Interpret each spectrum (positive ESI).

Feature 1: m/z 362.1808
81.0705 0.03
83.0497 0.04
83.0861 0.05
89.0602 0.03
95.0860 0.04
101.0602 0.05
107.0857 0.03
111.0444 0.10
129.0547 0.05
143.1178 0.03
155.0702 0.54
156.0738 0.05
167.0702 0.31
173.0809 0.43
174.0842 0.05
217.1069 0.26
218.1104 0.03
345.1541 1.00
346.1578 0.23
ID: Ion C16H28NO8+, likely [M+NH4]+ of C16H24O8; structure open. RT = 3.8 min.
Ranked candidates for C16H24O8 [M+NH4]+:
1,4,11,14-tetraoxacycloicosane-5,10,15,20-tetrone, O=C1CCCCC(=O)OCCOC(=O)CCCCC(=O)OCCO1, p=0.20
CC1CC(=O)OC(C)CC(=O)OC(C)CC(=O)OC(C)CC(=O)O1, p=0.05
not listed, p=0.75
Assigned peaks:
83.0497: C5H7O+
83.0861: C6H11+
101.0602: C5H9O2+
111.0444: C6H7O2+
129.0547: C6H9O3+
155.0702: C8H11O3+
167.0702: C9H11O3+
173.0809: C8H13O4+
217.1069: C10H17O5+
345.1541: C16H25O8+ loss of NH3

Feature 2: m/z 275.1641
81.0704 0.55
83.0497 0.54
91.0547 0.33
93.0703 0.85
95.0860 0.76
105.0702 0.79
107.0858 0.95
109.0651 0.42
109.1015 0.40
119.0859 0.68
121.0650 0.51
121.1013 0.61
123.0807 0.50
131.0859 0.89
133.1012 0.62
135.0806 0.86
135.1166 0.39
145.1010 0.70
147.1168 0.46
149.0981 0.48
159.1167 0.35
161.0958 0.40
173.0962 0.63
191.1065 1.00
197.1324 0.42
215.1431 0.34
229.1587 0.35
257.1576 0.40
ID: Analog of 7alpha-Hydroxydehydrocostus lactone (C=C1CCC2(O)C(=C)C(=O)OC2C2C(=C)CCC12); mass difference +28.0313, +C2H4. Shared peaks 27, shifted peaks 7. Ion C17H23O3+, neutral C17H22O3. The formula is firmer than the structure. RT = 3.9 min.
Assigned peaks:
81.0704: C6H9+
91.0547: C7H7+
93.0703: C7H9+
95.0860: C7H11+
105.0702: C8H9+
107.0858: C8H11+
109.0651: C7H9O+
109.1015: C8H13+
119.0859: C9H11+
121.0650: C8H9O+
121.1013: C9H13+
123.0807: C8H11O+
131.0859: C10H11+
135.0806: C9H11O+
135.1166: C10H15+
145.1010: C11H13+
147.1168: C11H15+
159.1167: C12H15+
173.0962: C12H13O+
215.1431: C15H19O+ loss of C2H4O2
229.1587: C16H21O+ loss of CH2O2

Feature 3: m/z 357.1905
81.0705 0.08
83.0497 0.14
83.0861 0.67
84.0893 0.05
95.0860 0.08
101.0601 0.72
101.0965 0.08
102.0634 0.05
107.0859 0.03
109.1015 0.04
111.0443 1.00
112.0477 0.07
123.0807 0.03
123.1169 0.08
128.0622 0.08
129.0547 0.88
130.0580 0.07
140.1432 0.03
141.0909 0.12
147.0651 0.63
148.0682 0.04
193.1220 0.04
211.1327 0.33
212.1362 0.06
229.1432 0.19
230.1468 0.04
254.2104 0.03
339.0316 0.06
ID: Composition C18H29O7+; not identified further. RT = 3.9 min.
Assigned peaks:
81.0705: C6H9+
83.0497: C5H7O+
83.0861: C6H11+
95.0860: C7H11+
101.0601: C5H9O2+
101.0965: C6H13O+
111.0443: C6H7O2+
123.1169: C9H15+
129.0547: C6H9O3+
141.0909: C8H13O2+
147.0651: C6H11O4+
193.1220: C12H17O2+
211.1327: C12H19O3+
229.1432: C12H21O4+

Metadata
Listed for the study as a whole: Homo sapiens, environmental samples
MS platform: Orbitrap (Q-Exactive)
Preparation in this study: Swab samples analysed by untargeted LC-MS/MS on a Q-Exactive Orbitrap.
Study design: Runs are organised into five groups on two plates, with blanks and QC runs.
Material: swab
MassIVE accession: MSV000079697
